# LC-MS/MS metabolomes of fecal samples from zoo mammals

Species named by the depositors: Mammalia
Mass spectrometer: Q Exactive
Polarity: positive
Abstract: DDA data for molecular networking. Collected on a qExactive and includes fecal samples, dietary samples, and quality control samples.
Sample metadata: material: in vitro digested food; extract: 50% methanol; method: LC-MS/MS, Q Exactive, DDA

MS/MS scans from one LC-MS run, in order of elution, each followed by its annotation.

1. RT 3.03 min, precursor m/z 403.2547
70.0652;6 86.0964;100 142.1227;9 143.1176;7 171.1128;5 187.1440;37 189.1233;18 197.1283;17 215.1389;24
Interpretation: C18H35N4O6+; most likely C18H34N4O6 as [M+H]+. No structure assigned. Confidence 0.96.
Annotated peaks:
- 70.0652 C4H8N+
- 86.0964 C5H12N+
- 142.1227 C8H16NO+
- 143.1176 C7H15N2O+
- 171.1128 C8H15N2O2+
- 187.1440 C9H19N2O2+
- 189.1233 C8H17N2O3+
- 197.1283 C10H17N2O2+
- 215.1389 C10H19N2O3+

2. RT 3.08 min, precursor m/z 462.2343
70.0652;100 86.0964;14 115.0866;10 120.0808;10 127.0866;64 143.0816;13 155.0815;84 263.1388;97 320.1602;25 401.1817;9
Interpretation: C22H32N5O6+; most likely C22H31N5O6 as [M+H]+. No structure assigned. Confidence 0.95.
Ranked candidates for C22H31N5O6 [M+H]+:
- 22% CC(N)C(=O)NC(C)C(=O)NCC(=O)N1CCCC1C(=O)NC(Cc1ccccc1)C(=O)O (in silico)
- 78% other
Annotated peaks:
- 70.0652 C4H8N+
- 86.0964 C5H12N+
- 115.0866 C5H11N2O+
- 120.0808 C8H10N+
- 127.0866 C6H11N2O+
- 143.0816 C6H11N2O2+
- 155.0815 C7H11N2O2+
- 263.1388 C14H19N2O3+
- 320.1602 C16H22N3O4+
- 401.1817 C20H25N4O5+ loss of C2H7NO

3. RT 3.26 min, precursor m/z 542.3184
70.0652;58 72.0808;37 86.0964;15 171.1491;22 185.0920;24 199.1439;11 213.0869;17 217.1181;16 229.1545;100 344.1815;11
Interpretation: C25H44N5O8+; most likely C25H43N5O8 as [M+H]+. No structure assigned. Confidence 1.00.
Annotated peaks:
- 70.0652 C4H8N+
- 72.0808 C4H10N+
- 86.0964 C5H12N+
- 171.1491 C9H19N2O+
- 185.0920 C8H13N2O3+
- 199.1439 C10H19N2O2+
- 213.0869 C9H13N2O4+
- 217.1181 C9H17N2O4+
- 229.1545 C11H21N2O3+
- 344.1815 C15H26N3O6+

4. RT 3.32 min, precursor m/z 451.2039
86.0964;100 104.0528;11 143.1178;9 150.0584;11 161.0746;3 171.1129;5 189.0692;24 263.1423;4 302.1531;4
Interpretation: C18H35N4O5S2+; most likely C18H34N4O5S2 as [M+H]+. No structure assigned. Confidence 0.99.
Ranked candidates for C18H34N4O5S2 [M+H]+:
- 12% CCC(C)C(NC(=O)CNC(=O)C(N)CCSC)C(=O)NC(CCSC)C(=O)O (in silico)
- 3% CSCCC(N)C(=O)NCC(=O)NC(CC(C)C)C(=O)NC(CCSC)C(=O)O (in silico)
- 85% other
Annotated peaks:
- 86.0964 C5H12N+
- 104.0528 C4H10NS+
- 143.1178 C7H15N2O+
- 150.0584 C5H12NO2S+
- 171.1129 C8H15N2O2+

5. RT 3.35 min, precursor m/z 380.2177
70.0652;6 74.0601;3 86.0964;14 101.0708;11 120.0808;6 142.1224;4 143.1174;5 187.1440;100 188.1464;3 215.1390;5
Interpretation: C19H30N3O5+; most likely C19H29N3O5 as [M+H]+. No structure assigned. Confidence 1.00.
Ranked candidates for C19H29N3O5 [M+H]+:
- 44% Thr-Ile-Phe, CCC(C)C(NC(=O)C(N)C(C)O)C(=O)NC(Cc1ccccc1)C(=O)O
- 7% Thr-Leu-Phe, CC(C)CC(NC(=O)C(N)C(C)O)C(=O)NC(Cc1ccccc1)C(=O)O
- 49% other
Annotated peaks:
- 70.0652 C4H8N+
- 86.0964 C5H12N+
- 101.0708 C4H9N2O+
- 120.0808 C8H10N+
- 143.1174 C7H15N2O+
- 187.1440 C9H19N2O2+
- 215.1390 C10H19N2O3+
